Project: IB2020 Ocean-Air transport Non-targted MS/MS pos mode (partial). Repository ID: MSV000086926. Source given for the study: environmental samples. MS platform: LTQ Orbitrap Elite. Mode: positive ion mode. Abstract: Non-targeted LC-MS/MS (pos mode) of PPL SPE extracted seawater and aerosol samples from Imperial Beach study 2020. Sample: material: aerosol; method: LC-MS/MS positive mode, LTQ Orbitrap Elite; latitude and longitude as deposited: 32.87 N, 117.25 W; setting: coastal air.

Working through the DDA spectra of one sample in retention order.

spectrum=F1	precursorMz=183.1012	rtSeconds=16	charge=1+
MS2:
pic 50.9803 intensité 2
pic 75.0865 intensité 2
pic 95.0488 intensité 4
pic 95.0857 intensité 4
pic 105.0329 intensité 100 [C7H5O+]
pic 109.0639 intensité 3
pic 111.8610 intensité 2
pic 117.9353 intensité 2
pic 123.0432 intensité 3
pic 123.0800 intensité 8 [C8H11O+]
pic 127.0748 intensité 2
pic 137.0232 intensité 2
pic 137.0593 intensité 8 [C8H9O2+]
pic 137.0958 intensité 8 [C9H13O+]
pic 139.0745 intensité 4
pic 141.0543 intensité 5 [C7H9O3+]
pic 141.0908 intensité 4
pic 151.0378 intensité 2
pic 155.0341 intensité 3
pic 155.0700 intensité 5 [C8H11O3+]
pic 155.0847 intensité 3
pic 155.1063 intensité 3
pic 165.0542 intensité 6
pic 165.0905 intensité 12 [C10H13O2+]
pic 183.1012 intensité 33 [C10H15O3+ (precursor)]
Assignment: Likely formula C10H14O3 ([M+H]+, ion C10H15O3+).

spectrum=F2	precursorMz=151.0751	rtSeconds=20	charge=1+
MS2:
pic 50.9119 intensité 1
pic 64.0264 intensité 1
pic 79.0538 intensité 2 [C6H7+]
pic 81.0694 intensité 2 [C6H9+]
pic 91.0535 intensité 1 [C7H7+]
pic 95.0483 intensité 5 [C6H7O+]
pic 95.0846 intensité 6 [C7H11+]
pic 103.0532 intensité 3 [C8H7+]
pic 105.0692 intensité 7 [C8H9+]
pic 107.0845 intensité 5 [C8H11+]
pic 109.0641 intensité 7 [C7H9O+]
pic 109.1007 intensité 5
pic 123.0432 intensité 7 [C7H7O2+]
pic 123.0798 intensité 14 [C8H11O+]
pic 123.1154 intensité 2
pic 133.0642 intensité 7 [C9H9O+]
pic 145.0635 intensité 4
pic 151.0746 intensité 100 [C9H11O2+ (precursor)]
Assignment: The ion is C9H11O2+.

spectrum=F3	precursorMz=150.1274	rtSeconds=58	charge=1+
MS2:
pic 91.0538 intensité 54 [C7H7+]
pic 116.9657 intensité 3
pic 119.0851 intensité 80 [C9H11+]
pic 139.9814 intensité 2
pic 150.1273 intensité 100 [C10H16N+ (precursor)]
Assignment: The ion is C10H16N+.

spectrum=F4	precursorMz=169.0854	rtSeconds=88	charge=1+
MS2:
pic 81.0696 intensité 2 [C6H9+]
pic 85.0754 intensité 1
pic 95.0486 intensité 2 [C6H7O+]
pic 95.0851 intensité 6 [C7H11+]
pic 99.0432 intensité 1 [C5H7O2+]
pic 105.0683 intensité 2
pic 107.0847 intensité 2 [C8H11+]
pic 109.0279 intensité 4 [C6H5O2+]
pic 109.0645 intensité 12 [C7H9O+]
pic 109.1006 intensité 2
pic 111.0438 intensité 5 [C6H7O2+]
pic 117.0092 intensité 1
pic 123.0432 intensité 3 [C7H7O2+]
pic 123.0802 intensité 16 [C8H11O+]
pic 123.1159 intensité 2
pic 125.0586 intensité 1 [C7H9O2+]
pic 127.0380 intensité 3 [C6H7O3+]
pic 127.0750 intensité 11 [C7H11O2+]
pic 135.1756 intensité 1
pic 137.0590 intensité 2 [C8H9O2+]
pic 139.0780 intensité 1
pic 141.0544 intensité 9 [C7H9O3+]
pic 141.0906 intensité 7 [C8H13O2+]
pic 151.0376 intensité 3
pic 151.0750 intensité 19 [C9H11O2+]
pic 151.1108 intensité 2
pic 154.0776 intensité 2
pic 169.0859 intensité 100 [C9H13O3+ (precursor)]
Assignment: Likely formula C9H12O3 ([M+H]+, ion C9H13O3+).
Candidates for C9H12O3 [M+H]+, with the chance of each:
- 3-methyl-2-(3-oxobutyl)-2H-furan-5-one, CC(=O)CCC1OC(=O)C=C1C 0.11
- 3,5-dimethyl-5-(2-oxopropyl)furan-2-one, CC(=O)CC1(C)C=C(C)C(=O)O1 0.04
- 8-oxaspiro[4.5]decane-7,9-dione, O=C1CC2(CCCC2)CC(=O)O1 0.03
- something else 0.82

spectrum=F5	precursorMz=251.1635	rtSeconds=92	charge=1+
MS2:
pic 54.9773 intensité 5
pic 59.0494 intensité 5 [C3H7O+]
pic 82.9513 intensité 6
pic 89.0601 intensité 12
pic 94.9309 intensité 7
pic 111.0436 intensité 7 [C6H7O2+]
pic 123.0798 intensité 11 [C8H11O+]
pic 123.1168 intensité 7 [C9H15+]
pic 127.0474 intensité 6
pic 129.9267 intensité 6
pic 137.0957 intensité 6 [C9H13O+]
pic 151.0737 intensité 7 [C9H11O2+]
pic 152.1523 intensité 7
pic 163.0755 intensité 6 [C10H11O2+]
pic 163.1117 intensité 11 [C11H15O+]
pic 173.0962 intensité 7 [C12H13O+]
pic 181.1232 intensité 7
pic 191.0690 intensité 7
pic 191.1060 intensité 17 [C12H15O2+]
pic 191.1425 intensité 9 [C13H19O+]
pic 195.1015 intensité 7 [C11H15O3+]
pic 205.1222 intensité 10 [C13H17O2+]
pic 205.1576 intensité 14 [C14H21O+]
pic 221.1902 intensité 6
pic 223.1118 intensité 9
pic 233.1165 intensité 17
pic 233.1526 intensité 33 [C15H21O2+]
pic 251.1624 intensité 100 [C15H23O3+ (precursor)]
Assignment: The ion is C15H23O3+.

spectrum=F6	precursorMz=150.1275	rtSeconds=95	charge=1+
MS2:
pic 91.0537 intensité 53 [C7H7+]
pic 105.9625 intensité 2
pic 116.9657 intensité 13
pic 119.0850 intensité 78 [C9H11+]
pic 132.0437 intensité 10
pic 139.9817 intensité 12
pic 150.1272 intensité 100 [C10H16N+ (precursor)]
Assignment: The ion is C10H16N+. Class: Benzene and substituted derivatives.

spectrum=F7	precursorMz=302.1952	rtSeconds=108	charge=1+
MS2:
pic 62.0603 intensité 1
pic 102.0907 intensité 49 [C5H12NO+]
pic 123.1162 intensité 16 [C9H15+]
pic 128.1067 intensité 3 [C7H14NO+]
pic 184.1689 intensité 1
pic 241.1434 intensité 1
pic 302.1948 intensité 100 [C15H28NO5+ (precursor)]
Assignment: Likely formula C15H27NO5 ([M+H]+, ion C15H28NO5+).
Candidates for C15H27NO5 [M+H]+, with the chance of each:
- CC1(C)CC(OC(=O)CCC(=O)O)CC(C)(C)N1CCO 0.61
- CC1(C)CC(O)CC(C)(C)N1CCOC(=O)CCC(=O)O 0.05
- CCON1C(C)(C)CC(OC(=O)CCC(=O)O)CC1(C)C 0.04
- CC(O)N1C(C)(C)CC(OC(=O)CCC(=O)O)CC1(C)C 0.03
- something else 0.27

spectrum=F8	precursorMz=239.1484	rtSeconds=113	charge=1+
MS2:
pic 89.0592 intensité 100 [C4H9O2+]
pic 107.0695 intensité 8 [C4H11O3+]
pic 130.0859 intensité 3
pic 133.0854 intensité 67 [C6H13O3+]
pic 151.0957 intensité 8 [C6H15O4+]
pic 151.1116 intensité 3
pic 161.0959 intensité 3
pic 165.0907 intensité 3
pic 177.1122 intensité 6 [C8H17O4+]
pic 179.0694 intensité 4
pic 179.1062 intensité 4
pic 193.0858 intensité 4
pic 193.1216 intensité 3
pic 211.1109 intensité 2
pic 218.9290 intensité 3
pic 221.0797 intensité 5
pic 221.1171 intensité 3
pic 221.1539 intensité 3
Assignment: The ion is C10H23O6+. Class: Organooxygen compounds. Possibly formed in the source.

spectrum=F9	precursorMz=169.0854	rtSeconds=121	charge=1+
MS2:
pic 56.0876 intensité 1
pic 58.9998 intensité 1
pic 66.0616 intensité 1
pic 81.0692 intensité 4 [C6H9+]
pic 84.1028 intensité 1
pic 90.8911 intensité 1
pic 91.0532 intensité 1 [C7H7+]
pic 91.9217 intensité 1
pic 95.0485 intensité 2 [C6H7O+]
pic 95.0848 intensité 4 [C7H11+]
pic 99.0435 intensité 4 [C5H7O2+]
pic 105.0694 intensité 1 [C8H9+]
pic 107.0846 intensité 1 [C8H11+]
pic 107.1398 intensité 1
pic 109.0280 intensité 3 [C6H5O2+]
pic 109.0642 intensité 15 [C7H9O+]
pic 111.0429 intensité 4 [C6H7O2+]
pic 123.0799 intensité 13 [C8H11O+]
pic 125.0589 intensité 1 [C7H9O2+]
pic 127.0748 intensité 15 [C7H11O2+]
pic 137.0222 intensité 1
pic 137.0595 intensité 2 [C8H9O2+]
pic 141.0541 intensité 7 [C7H9O3+]
pic 141.0905 intensité 7 [C8H13O2+]
pic 148.0553 intensité 1
pic 151.0376 intensité 1
pic 151.0747 intensité 19 [C9H11O2+]
pic 169.0856 intensité 100 [C9H13O3+ (precursor)]
Assignment: Likely formula C9H12O3 ([M+H]+, ion C9H13O3+).
Candidates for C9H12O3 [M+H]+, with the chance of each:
- 3-methyl-2-(3-oxobutyl)-2H-furan-5-one, CC(=O)CCC1OC(=O)C=C1C 0.11
- 3,5-dimethyl-5-(2-oxopropyl)furan-2-one, CC(=O)CC1(C)C=C(C)C(=O)O1 0.04
- 8-oxaspiro[4.5]decane-7,9-dione, O=C1CC2(CCCC2)CC(=O)O1 0.03
- something else 0.82

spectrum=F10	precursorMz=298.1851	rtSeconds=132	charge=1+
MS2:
pic 54.0494 intensité 5
pic 87.0442 intensité 15 [C4H7O2+]
pic 89.0599 intensité 21 [C4H9O2+]
pic 91.9746 intensité 5
pic 103.0384 intensité 66 [C4H7O3+]
pic 103.0748 intensité 7 [C5H11O2+]
pic 121.0853 intensité 33 [C5H13O3+]
pic 131.0696 intensité 28 [C6H11O3+]
pic 133.0854 intensité 59 [C6H13O3+]
pic 147.0651 intensité 20 [C6H11O4+]
pic 151.0967 intensité 12 [C6H15O4+]
pic 178.8667 intensité 7
pic 181.0474 intensité 6
pic 183.1532 intensité 6
pic 207.1219 intensité 100 [C9H19O5+]
pic 235.1175 intensité 47 [C10H19O6+]
pic 238.8444 intensité 6
pic 253.1276 intensité 79 [C10H21O7+]
pic 278.0001 intensité 5
Assignment: Likely formula C12H24O7 ([M+NH4]+, ion C12H28NO7+). Class: Carboxylic acids and derivatives.
Candidates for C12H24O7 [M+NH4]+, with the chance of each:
- CCOC(=O)COCCOCCOCCOCCO 0.48
- something else 0.52

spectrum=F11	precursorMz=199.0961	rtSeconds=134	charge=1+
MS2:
pic 71.0490 intensité 3 [C4H7O+]
pic 74.0963 intensité 5
pic 93.0693 intensité 5 [C7H9+]
pic 95.0491 intensité 3
pic 97.0645 intensité 3
pic 99.0436 intensité 73 [C5H7O2+]
pic 101.9818 intensité 3
pic 105.0329 intensité 8 [C7H5O+]
pic 121.0650 intensité 6 [C8H9O+]
pic 125.0591 intensité 3
pic 135.0800 intensité 25 [C9H11O+]
pic 139.0749 intensité 28 [C8H11O2+]
pic 153.0908 intensité 12 [C9H13O2+]
pic 157.1003 intensité 5
pic 163.0748 intensité 42 [C10H11O2+]
pic 167.0698 intensité 5 [C9H11O3+]
pic 171.0795 intensité 5
pic 171.1166 intensité 5
pic 181.0854 intensité 47 [C10H13O3+]
pic 181.1221 intensité 3
pic 193.0639 intensité 4
pic 199.0951 intensité 100 [C10H15O4+ (precursor)]
Assignment: Likely formula C10H14O4 ([M+H]+, ion C10H15O4+).
Candidates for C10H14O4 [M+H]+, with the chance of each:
- 1-(2-methyl-5-oxooxolan-2-yl)pentane-1,4-dione, CC(=O)CCC(=O)C1(C)CCC(=O)O1 0.20
- something else 0.80

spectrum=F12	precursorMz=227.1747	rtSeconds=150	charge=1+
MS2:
pic 100.1115 intensité 63 [C6H14N+]
pic 117.1382 intensité 1
pic 209.1641 intensité 43 [C12H21N2O+]
pic 227.1746 intensité 100 [C12H23N2O2+ (precursor)]
Assignment: The ion is C12H23N2O2+.

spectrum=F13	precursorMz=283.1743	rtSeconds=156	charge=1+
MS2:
pic 87.0435 intensité 2 [C4H7O2+]
pic 89.0591 intensité 100 [C4H9O2+ (piece *CCOCCO)]
pic 107.0697 intensité 8
pic 133.0853 intensité 79 [C6H13O3+ (piece *CCOCCOCCO)]
pic 151.0958 intensité 4 [C6H15O4+ (piece *OCCOCCOCCO)]
pic 177.1113 intensité 13 [C8H17O4+ (piece *CCOCCOCCOCCO)]
pic 195.1219 intensité 3 [C8H19O5+ (piece *OCCOCCOCCOCCO)]
pic 239.1480 intensité 4 [C10H23O6+]
pic 283.1744 intensité 8 [C12H27O7+ (precursor)]
Assignment: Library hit: Hexaethylene glycol; C12H26O7; [M+H]+; OCCOCCOCCOCCOCCOCCO.

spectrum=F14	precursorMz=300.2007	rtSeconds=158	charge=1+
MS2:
pic 78.0296 intensité 4
pic 89.0591 intensité 90 [C4H9O2+ (piece *CCOCCO)]
pic 90.9315 intensité 4
pic 107.0693 intensité 9 [C4H11O3+ (piece *OCCOCCO)]
pic 126.9945 intensité 5
pic 133.0853 intensité 100 [C6H13O3+ (piece *CCOCCOCCO)]
pic 147.1397 intensité 4
pic 154.1011 intensité 4
pic 177.1114 intensité 32
pic 195.1205 intensité 9
pic 210.7760 intensité 5
pic 239.1478 intensité 10 [C10H23O6+ (piece *OCCOCCOCCOCCOCCO)]
pic 283.1732 intensité 64 [C12H27O7+]
Assignment: Best structure, with high confidence: Hexaethylene glycol, OCCOCCOCCOCCOCCOCCO (C12H26O7, [M+NH4]+).
Candidates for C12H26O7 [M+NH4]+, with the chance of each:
- Hexaethylene glycol, OCCOCCOCCOCCOCCOCCO 0.94
- something else 0.06

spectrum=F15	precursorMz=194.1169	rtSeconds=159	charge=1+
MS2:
pic 72.0803 intensité 61 [C4H10N+]
pic 105.0329 intensité 7 [C7H5O+]
pic 149.0591 intensité 100 [C9H9O2+]
pic 194.1167 intensité 84 [C11H16NO2+ (precursor)]
Assignment: Likely formula C11H15NO2 ([M+H]+, ion C11H16NO2+).
Candidates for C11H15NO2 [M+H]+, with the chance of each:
- 2-(Dimethylamino)ethyl benzoate, CN(C)CCOC(=O)c1ccccc1 0.37
- 4-[1-(dimethylamino)ethoxy]benzaldehyde, CC(Oc1ccc(C=O)cc1)N(C)C 0.06
- something else 0.57

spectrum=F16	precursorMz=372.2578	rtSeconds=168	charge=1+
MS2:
pic 89.0592 intensité 63 [C4H9O2+]
pic 107.0698 intensité 5 [C4H11O3+]
pic 133.0854 intensité 100 [C6H13O3+]
pic 151.0958 intensité 3
pic 177.1115 intensité 28 [C8H17O4+]
pic 195.1221 intensité 3
pic 221.1369 intensité 2
pic 239.1483 intensité 7 [C10H23O6+]
pic 241.0013 intensité 6
pic 242.0044 intensité 5
pic 283.1743 intensité 7 [C12H27O7+]
pic 327.2000 intensité 40 [C14H31O8+]
pic 372.2601 intensité 2 [C16H38NO8+ (precursor)]
Assignment: Likely formula C16H34O8 ([M+NH4]+, ion C16H38NO8+).
Candidates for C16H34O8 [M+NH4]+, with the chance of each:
- CCOCCOCCOCCOCCOCCOCCOCCO 0.20
- something else 0.80

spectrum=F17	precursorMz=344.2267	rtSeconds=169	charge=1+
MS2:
pic 87.0435 intensité 2
pic 89.0591 intensité 76 [C4H9O2+ (piece *CCOCCO)]
pic 107.0698 intensité 6 [C4H11O3+ (piece *OCCOCCO)]
pic 131.0698 intensité 2
pic 133.0852 intensité 100 [C6H13O3+ (piece *CCOCCOCCO)]
pic 151.0960 intensité 3
pic 177.1113 intensité 25 [C8H17O4+ (piece *CCOCCOCCOCCO)]
pic 221.1384 intensité 2
pic 239.1479 intensité 5 [C10H23O6+ (piece *OCCOCCOCCOCCOCCO)]
pic 283.1735 intensité 5 [C12H27O7+ (piece *OCCOCCOCCOCCOCCOCCO)]
pic 327.1995 intensité 23 [C14H31O8+]
Assignment: Best structure, with high confidence: heptaethylene glycol, OCCOCCOCCOCCOCCOCCOCCO (C14H30O8, [M+NH4]+). Class: Organooxygen compounds.
Candidates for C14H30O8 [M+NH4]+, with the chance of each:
- heptaethylene glycol, OCCOCCOCCOCCOCCOCCOCCO 0.96
- something else 0.04

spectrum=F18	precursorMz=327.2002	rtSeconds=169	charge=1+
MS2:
pic 87.0435 intensité 3
pic 89.0591 intensité 100 [C4H9O2+]
pic 107.0696 intensité 8 [C4H11O3+]
pic 133.0853 intensité 91 [C6H13O3+]
pic 151.0960 intensité 3
pic 177.1113 intensité 15 [C8H17O4+]
pic 195.1216 intensité 2
pic 239.1474 intensité 3
pic 283.1733 intensité 3
pic 327.2026 intensité 4 [C14H31O8+ (precursor)]
Assignment: The ion is C14H31O8+.

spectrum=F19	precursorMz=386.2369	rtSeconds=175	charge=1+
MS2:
pic 75.0710 intensité 4
pic 87.0434 intensité 21 [C4H7O2+]
pic 89.0591 intensité 51 [C4H9O2+]
pic 103.0384 intensité 87 [C4H7O3+]
pic 103.0743 intensité 3
pic 107.0698 intensité 9 [C4H11O3+]
pic 121.0851 intensité 7 [C5H13O3+]
pic 131.0693 intensité 21 [C6H11O3+]
pic 133.0853 intensité 100 [C6H13O3+]
pic 147.0648 intensité 26 [C6H11O4+]
pic 149.1908 intensité 4
pic 151.0954 intensité 6 [C6H15O4+]
pic 163.0955 intensité 16 [C7H15O4+]
pic 175.0957 intensité 19 [C8H15O4+]
pic 176.1803 intensité 4
pic 177.1116 intensité 22 [C8H17O4+]
pic 191.0909 intensité 18 [C8H15O5+]
pic 193.7794 intensité 4
pic 195.1223 intensité 8 [C8H19O5+]
pic 207.1217 intensité 12 [C9H19O5+]
pic 209.1366 intensité 8 [C9H21O5+]
pic 219.1219 intensité 5
pic 221.1369 intensité 6 [C10H21O5+]
pic 235.1165 intensité 9
pic 239.0901 intensité 4
pic 283.1731 intensité 6 [C12H27O7+]
pic 313.1837 intensité 5 [C13H29O8+]
pic 341.1782 intensité 30 [C14H29O9+]
Assignment: Likely formula C16H32O9 ([M+NH4]+, ion C16H36NO9+).
Candidates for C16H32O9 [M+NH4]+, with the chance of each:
- CCOC(=O)COCCOCCOCCOCCOCCOCCO 0.14
- something else 0.86

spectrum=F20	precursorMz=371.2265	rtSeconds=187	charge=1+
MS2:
pic 87.0436 intensité 4
pic 89.0591 intensité 100 [C4H9O2+]
pic 107.0697 intensité 8 [C4H11O3+]
pic 133.0853 intensité 90 [C6H13O3+]
pic 177.1114 intensité 17 [C8H17O4+]
Assignment: The ion is C16H35O9+. Class: Organooxygen compounds.
